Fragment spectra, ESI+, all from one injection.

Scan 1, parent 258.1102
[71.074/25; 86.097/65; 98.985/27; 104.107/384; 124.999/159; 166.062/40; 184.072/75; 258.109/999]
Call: Assigned ions: 124.999 C2H6O4P+, 104.107 C5H14NO+, 86.097 C5H12N+. C8H20NO6P, seen as [M+H]+. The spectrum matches Glycero-3-phosphocholine, C[N+](C)(C)CCOP(=O)([O-])OCC(O)CO (MSI level 2). A positional isomer or stereoisomer could give the same spectrum. Class: Lipids and lipid-like molecules > Glycerophospholipids. RT = 0.4 min

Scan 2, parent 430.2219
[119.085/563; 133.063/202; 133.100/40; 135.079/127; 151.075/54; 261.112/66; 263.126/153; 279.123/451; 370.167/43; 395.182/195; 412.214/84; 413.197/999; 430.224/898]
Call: The ion is C24H32NO6+. Estimated probability 0.99. RT = 0.7 min

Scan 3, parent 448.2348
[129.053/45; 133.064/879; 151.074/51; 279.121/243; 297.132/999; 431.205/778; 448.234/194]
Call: Ion C24H34NO7+, likely [M+NH4]+ of C24H30O7; structure open. Estimated probability 0.97. RT = 0.7 min

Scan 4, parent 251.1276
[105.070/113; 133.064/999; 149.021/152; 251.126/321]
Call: Tentative composition C14H19O4+. Likely class: Benzene and substituted derivatives. Estimated probability 0.81. RT = 0.9 min

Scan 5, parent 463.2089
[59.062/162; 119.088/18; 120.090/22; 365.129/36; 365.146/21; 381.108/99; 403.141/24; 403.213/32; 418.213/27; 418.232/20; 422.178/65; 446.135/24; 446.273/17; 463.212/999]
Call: No annotation. RT = 0.9 min

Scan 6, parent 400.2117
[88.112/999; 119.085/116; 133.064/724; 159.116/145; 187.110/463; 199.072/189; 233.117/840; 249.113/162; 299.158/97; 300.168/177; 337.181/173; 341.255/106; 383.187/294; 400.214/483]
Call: Assigned ions: 337.181 C22H25O3+, 233.117 C14H17O3+, 187.110 C13H15O+, 133.064 C9H9O+. The ion is C23H30NO5+. Estimated probability 0.99. RT = 1.1 min

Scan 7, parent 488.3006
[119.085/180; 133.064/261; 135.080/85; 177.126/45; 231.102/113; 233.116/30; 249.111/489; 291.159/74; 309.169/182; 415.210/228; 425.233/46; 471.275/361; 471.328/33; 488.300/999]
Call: Fragments: 471.275 C28H39O6+, 415.210 C24H31O6+, 249.111 C14H17O4+, 133.064 C9H9O+. Tentative composition C28H42NO6+. Estimated probability 0.89. RT = 1.3 min

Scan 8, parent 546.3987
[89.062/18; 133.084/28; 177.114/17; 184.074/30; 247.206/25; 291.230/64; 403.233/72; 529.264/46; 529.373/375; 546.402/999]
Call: Ion C29H56NO8+, likely [M+NH4]+ of C29H52O8; structure open. Likely class: Benzene and substituted derivatives. Estimated probability 0.98. RT = 1.4 min.
Chance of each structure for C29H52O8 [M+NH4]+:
- CCCCCCC(C)(C)c1ccc(OCCOCCOCCOCCOCCOCCOCCO)cc1 (0.31)
- CCCCCCCCCc1ccc(OCCOCCOCCOCCOCCOCCOCCO)cc1 (0.15)
- CCC(C)CCC(CC)c1ccc(OCCOCCOCCOCCOCCOCCOCCO)cc1 (0.05)
- CC(C)CCCCCCc1ccc(OCCOCCOCCOCCOCCOCCOCCO)cc1 (0.04)
- something else (0.45)

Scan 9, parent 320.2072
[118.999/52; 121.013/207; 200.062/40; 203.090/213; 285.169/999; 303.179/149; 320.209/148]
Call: Level 4: C15H30NO6+. RT = 1.8 min

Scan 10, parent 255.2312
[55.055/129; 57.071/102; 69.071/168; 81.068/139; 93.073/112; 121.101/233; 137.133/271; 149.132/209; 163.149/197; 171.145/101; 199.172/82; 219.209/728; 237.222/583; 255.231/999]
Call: Fragment formulas: 237.222 C16H29O+, 219.209 C16H27+, 137.133 C10H17+. Ion C16H31O2+, likely [M+H]+ of C16H30O2; structure open. Estimated probability 0.93. RT = 2.2 min

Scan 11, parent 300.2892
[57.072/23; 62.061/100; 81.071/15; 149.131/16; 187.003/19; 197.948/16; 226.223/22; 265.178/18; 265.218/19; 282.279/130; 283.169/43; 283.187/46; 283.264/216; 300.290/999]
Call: Main product ions: 283.264 C18H35O2+, 282.279 C18H36NO+, 81.071 C6H9+. N-acylethanolamine; NAE 16:0; C18H37NO2; [M+H]+. RT = 2.3 min

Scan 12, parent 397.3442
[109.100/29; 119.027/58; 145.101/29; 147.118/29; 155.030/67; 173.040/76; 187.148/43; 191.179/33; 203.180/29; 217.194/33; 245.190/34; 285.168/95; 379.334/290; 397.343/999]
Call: The ion is C28H45O+. Likely class: Steroids and steroid derivatives. Estimated probability 0.96. RT = 4.3 min.
Chance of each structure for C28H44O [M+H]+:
- 3-dehydro-4-methylzymosterol, CC(C)=CCCC(C)C1CCC2C3=C(CCC21C)C1(C)CCC(=O)C(C)C1CC3 (0.13)
- ergosta-5,7,24(28)-trien-3beta-ol, C=C(CCC(C)C1CCC2C3=CC=C4CC(O)CCC4(C)C3CCC21C)C(C)C (0.09)
- something else (0.78)

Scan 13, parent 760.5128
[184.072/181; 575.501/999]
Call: [M+H]+ of PS 34:2, C40H74NO10P. Estimated probability 1.00. RT = 5.4 min

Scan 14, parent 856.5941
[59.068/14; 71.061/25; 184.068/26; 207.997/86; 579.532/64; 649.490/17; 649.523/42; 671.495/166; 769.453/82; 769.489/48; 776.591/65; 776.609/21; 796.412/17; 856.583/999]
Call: Assigned ions: 769.489 C38H74O13P+, 649.523 C36H73O9+, 579.532 C37H71O4+. Level 4: C43H87NO13P+. RT = 5.5 min

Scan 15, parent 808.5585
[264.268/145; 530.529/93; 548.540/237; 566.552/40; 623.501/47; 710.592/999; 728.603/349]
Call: Ion C42H82NO11S+, likely [M+H]+ of C42H81NO11S; structure open. Likely class: Sphingolipids. Estimated probability 0.97. RT = 5.6 min.
Chance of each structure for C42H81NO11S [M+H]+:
- CCCCCCCCCCCCCC=CC(O)C(COC1OC(CO)C(OS(=O)(=O)O)C(O)C1O)NC(=O)CCCCCCCCCCCCCCCCC (0.23)
- CCCCCC=CC(O)C(COC1OC(CO)C(O)C(OSOOO)C1O)NC(=O)CCCCCCCCCCCCCCCCCCCCCCCCC (0.04)
- something else (0.73)

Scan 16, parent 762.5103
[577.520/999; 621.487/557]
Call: PE 38:7, C43H72NO8P, [M+H]+; phosphatidylethanolamine by its class-specific fragments. Sum composition; the individual chains are not resolved. RT = 5.7 min

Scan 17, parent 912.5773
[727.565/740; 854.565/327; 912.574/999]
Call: Ion C52H83NO10P+, likely [M+H]+ of C52H82NO10P; structure open. Likely class: Glycerophospholipids. Estimated probability 0.92. RT = 5.8 min

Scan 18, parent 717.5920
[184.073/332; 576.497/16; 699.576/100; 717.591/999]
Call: Ion C40H82N2O6P+, likely [M+H]+ of C40H81N2O6P; structure open. Likely class: Sphingolipids. Estimated probability 0.98. RT = 5.9 min

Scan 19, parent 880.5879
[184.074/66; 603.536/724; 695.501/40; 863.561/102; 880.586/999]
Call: Assigned ions: 863.561 C45H84O13P+, 184.074 C5H15NO4P+. The ion is C45H87NO13P+. Likely class: Glycerophospholipids. Estimated probability 1.00. RT = 5.9 min

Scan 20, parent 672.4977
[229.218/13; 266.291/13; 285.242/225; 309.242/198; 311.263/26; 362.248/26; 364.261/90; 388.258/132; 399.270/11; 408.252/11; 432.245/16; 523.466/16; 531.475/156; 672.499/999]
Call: Ion C37H71NO7P+, likely [M+H]+ of C37H70NO7P; structure open. Likely class: Glycerophospholipids. Estimated probability 0.94. RT = 6.2 min

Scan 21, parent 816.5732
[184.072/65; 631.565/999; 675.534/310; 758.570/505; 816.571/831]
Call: Fragments are those of a phosphatidylserine. Mass fits PS 38:2, C44H82NO10P, as [M+H]+. Only the total of carbons and double bonds is known. RT = 6.5 min

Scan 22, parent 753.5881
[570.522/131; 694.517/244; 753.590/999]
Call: Ion C41H83N2NaO6P+, likely [M+Na]+ of C41H83N2O6P; structure open. Likely class: Sphingolipids. Estimated probability 0.96. RT = 6.7 min

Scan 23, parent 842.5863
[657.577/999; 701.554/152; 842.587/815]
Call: PS 40:3, C46H84NO10P, [M+H]+; phosphatidylserine by its class-specific fragments. Sum composition; the individual chains are not resolved. RT = 6.8 min

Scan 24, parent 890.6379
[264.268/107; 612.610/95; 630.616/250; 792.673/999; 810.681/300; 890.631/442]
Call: Main product ions: 810.681 C48H92NO8+, 792.673 C48H90NO7+, 630.616 C42H80NO2+, 264.268 C18H34N+. The ion is C48H92NO11S+. Likely class: Sphingolipids. Estimated probability 1.00. RT = 6.8 min

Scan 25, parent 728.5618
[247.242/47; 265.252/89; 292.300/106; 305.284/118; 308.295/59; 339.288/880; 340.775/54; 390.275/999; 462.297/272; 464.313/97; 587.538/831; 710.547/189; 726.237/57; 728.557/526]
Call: Assigned ions: 587.538 C39H71O3+, 390.275 C20H41NO4P+, 339.288 C21H39O3+. The ion is C41H79NO7P+. Likely class: Glycerophospholipids. Estimated probability 0.94. RT = 7.3 min

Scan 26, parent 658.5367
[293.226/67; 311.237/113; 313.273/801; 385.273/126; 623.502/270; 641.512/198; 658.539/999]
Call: C41H68O5, [M+NH4]+: DG 16:0_22:6 or an isomer (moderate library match). Chain lengths come from the fragments; sn-positions and double-bond positions are open. Class: diacylglycerol. RT = 7.5 min

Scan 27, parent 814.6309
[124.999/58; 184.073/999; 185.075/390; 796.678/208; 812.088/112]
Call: Lipid: PC 38:2 (C46H88NO8P, [M+H]+). Sum composition; the individual chains are not resolved. RT = 7.8 min

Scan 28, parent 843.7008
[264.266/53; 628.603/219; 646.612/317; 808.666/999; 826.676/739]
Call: Assigned ions: 826.676 C48H92NO9+, 808.666 C48H90NO8+, 646.612 C42H80NO3+. [M+NH4]+ of HexCer 42:2;O3, C48H91NO9. Estimated probability 0.97. RT = 7.8 min

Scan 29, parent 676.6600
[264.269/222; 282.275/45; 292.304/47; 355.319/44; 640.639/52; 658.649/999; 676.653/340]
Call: Fragments: 658.649 C44H84NO2+, 640.639 C44H82NO+, 264.269 C18H34N+. The ion is C44H86NO3+. Likely class: Sphingolipids. Estimated probability 1.00. RT = 8.4 min

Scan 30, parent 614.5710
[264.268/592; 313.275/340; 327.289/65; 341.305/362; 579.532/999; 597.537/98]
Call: Main product ions: 579.532 C37H71O4+, 341.305 C21H41O3+, 327.289 C20H39O3+, 313.275 C19H37O3+, 264.268 C18H34N+. The ion is C37H76NO5+. Likely class: Glycerolipids. Estimated probability 1.00. RT = 8.4 min

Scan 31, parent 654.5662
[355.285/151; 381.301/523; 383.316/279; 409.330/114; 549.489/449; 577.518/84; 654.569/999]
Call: The ion is C39H76NO6+. Likely class: Glycerolipids. Estimated probability 0.99. RT = 8.4 min

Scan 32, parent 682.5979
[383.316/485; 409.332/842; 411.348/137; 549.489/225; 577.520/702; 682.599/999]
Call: Fragment formulas: 577.520 C37H69O4+, 409.332 C25H45O4+. The ion is C41H80NO6+. Likely class: Glycerolipids. Estimated probability 1.00. RT = 8.8 min

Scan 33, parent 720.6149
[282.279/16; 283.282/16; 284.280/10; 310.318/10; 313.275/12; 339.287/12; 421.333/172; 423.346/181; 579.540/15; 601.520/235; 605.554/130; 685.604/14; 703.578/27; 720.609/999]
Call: The ion is C44H82NO6+. Likely class: Glycerolipids. Estimated probability 0.99. RT = 8.8 min

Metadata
Run details: run type: pooled QC
Title: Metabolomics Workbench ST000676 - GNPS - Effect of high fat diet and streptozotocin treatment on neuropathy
